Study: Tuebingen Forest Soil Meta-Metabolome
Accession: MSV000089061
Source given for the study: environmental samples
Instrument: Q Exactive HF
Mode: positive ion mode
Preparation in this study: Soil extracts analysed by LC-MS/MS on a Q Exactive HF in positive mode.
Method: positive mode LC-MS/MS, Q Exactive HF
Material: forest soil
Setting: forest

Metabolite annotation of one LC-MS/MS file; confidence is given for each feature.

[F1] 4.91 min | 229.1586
229.1591   100 = precursor, 171.1166   84 = C13H15+ (loss of C3H6O), 173.0961   41 = C12H13O+ (loss of C4H8), 145.1012   28, 187.1480   26 = C14H19+ (loss of C2H2O), 159.1169   25, 211.1479   24 = C16H19+ (loss of H2O), 105.0700   24 = C8H9+, 131.0859   24, 169.1008   24 = C13H13+ (loss of C3H8O)
Assignment: Ion formula C16H21O+; adduct and structure open.

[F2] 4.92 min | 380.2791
74.0970   100 = C4H12N+, 380.2817   42 = precursor, 362.2696   29 = C22H36NO3+ (loss of H2O), 355.1017   16, 95.0859   14 = C7H11+, 177.1637   13 = C13H21+, 107.0855   13 = C8H11+, 81.0702   12 = C6H9+, 141.0157   12, 121.1011   11
Assignment: Ion formula C22H38NO4+; adduct and structure open.

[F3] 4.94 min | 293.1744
247.1691   100 = C16H23O2+ (loss of CH2O2), 229.1586   54 = C16H21O+ (loss of CH2O2 + H2O), 248.1725   20, 201.1636   20 = C15H21+ (loss of C2H4O4), 95.0859   19 = C7H11+, 109.1014   17 = C8H13+, 171.1168   14 = C13H15+, 211.1479   13 = C16H19+ (loss of CH6O4), 219.1741   13 = C15H23O+ (loss of C2H2O3), 173.0960   12 = C12H13O+
Assignment: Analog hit: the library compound | CC(C(=O)O)=C1CCC2(C)CCC(O)C(C)C2C1=O | [M+H]+ | delta +26.0157 | +C2H2. Likely C17H24O4, observed as [M+H]+. The formula is firmer than the structure.

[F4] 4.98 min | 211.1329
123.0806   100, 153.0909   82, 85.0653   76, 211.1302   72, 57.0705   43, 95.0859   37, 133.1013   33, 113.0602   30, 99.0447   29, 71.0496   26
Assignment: Unassigned.

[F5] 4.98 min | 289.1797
289.1796   100 = precursor, 109.1015   79 = C8H13+, 243.1740   78 = C17H23O+ (loss of CH2O2), 147.0806   50 = C10H11O+, 135.1167   30, 243.2097   30, 95.0861   29 = C7H11+, 107.0860   27 = C8H11+, 121.0647   25 = C8H9O+, 161.0964   24 = C11H13O+
Assignment: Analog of 7-ethenyl-1,4a,7-trimethyl-6-oxo-2,3,4,8,8a,9,10,10a-octahydrophenanthrene-1-carboxylic acid (C=CC1(C)CC2CCC3C(C)(C(=O)O)CCCC3(C)C2=CC1=O); mass difference -28.0313, -C2H4. So [M+H]+ of C18H24O3. The link is tentative.

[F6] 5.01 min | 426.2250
74.0970   100 = C4H12N+, 366.2029   18, 426.2240   14 = precursor, 57.0705   8 = C4H9+, 75.1004   4, 367.2074   4, 408.2136   3, 91.0579   2, 62.9826   2, 109.1018   2
Assignment: Ion formula C23H33NNaO5+; adduct and structure open. Another ion of the same compound would help confirm this.

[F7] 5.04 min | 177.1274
95.0860   100 = C7H11+ (loss of C5H6O), 159.1169   98, 177.1273   61 = precursor, 119.0858   50 = C9H11+ (loss of C3H6O), 93.0704   32 = C7H9+ (loss of C5H8O), 133.1013   26, 131.0858   24, 105.0702   23 = C8H9+ (loss of C4H8O), 107.0860   22 = C8H11+ (loss of C4H6O), 174.9857   20
Assignment: Ion formula C12H17O+; adduct and structure open.

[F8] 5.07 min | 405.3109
288.2684   100 = C20H34N+, 74.0970   80 = C4H12N+, 289.2717   24, 316.2631   18 = C21H34NO+ (loss of C3H7NO2), 328.2631   11 = C22H34NO+ (loss of C2H7NO2), 180.1020   10 = C10H14NO2+, 313.2506   9, 387.2988   9, 57.0706   8 = C4H9+, 337.1391   7
Assignment: Best ion formula, uncertain: C24H41N2O3+.

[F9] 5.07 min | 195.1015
149.0960   100 = C10H13O+ (loss of CH2O2), 195.1026   56 = precursor, 135.0805   55 = C9H11O+ (loss of C2H4O2), 177.0908   47 = C11H13O2+ (loss of H2O), 167.1065   44 = C10H15O2+ (loss of CO), 119.0857   32 = C9H11+ (loss of C2H4O3), 107.0858   28 = C8H11+ (loss of C3H4O3), 163.0753   18 = C10H11O2+ (loss of CH4O), 137.0962   16 = C9H13O+ (loss of C2H2O2), 93.0702   16 = C7H9+
Assignment: C11H15O3+; most likely C11H14O3 as [M+H]+. No structure assigned.

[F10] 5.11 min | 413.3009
74.0970   100 = C4H12N+, 100.1125   52 = C6H14N+, 142.1225   13 = C8H16NO+, 57.0705   12 = C4H9+, 277.2165   10 = C18H29O2+, 294.2422   8 = C18H32NO2+, 107.0857   6 = C8H11+, 75.1003   5, 154.1223   4 = C9H16NO+, 101.1157   4
Assignment: Ion formula C22H41N2O5+; adduct and structure open. Another ion of the same compound would help confirm this.

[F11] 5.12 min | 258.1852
157.1011   100 = C12H13+, 199.1480   82 = C15H19+ (loss of C2H5NO), 216.1745   59 = C15H22N+ (loss of C2H2O), 258.1852   30 = precursor, 159.1169   21, 201.1644   16 = C15H21+ (loss of C2H3NO), 60.0451   15 = C2H6NO+, 200.1512   14, 158.1050   14, 145.1013   13
Assignment: Ion formula C17H24NO+; adduct and structure open.

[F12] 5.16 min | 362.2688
362.2693   100 = precursor, 74.0970   59 = C4H12N+, 107.0856   35 = C8H11+, 60.0451   29 = C2H6NO+, 218.1976   27, 316.2629   25, 109.1013   24 = C8H13+, 81.0704   24 = C6H9+, 95.0860   23 = C7H11+, 159.1169   20
Assignment: Ion formula C22H36NO3+; adduct and structure open.
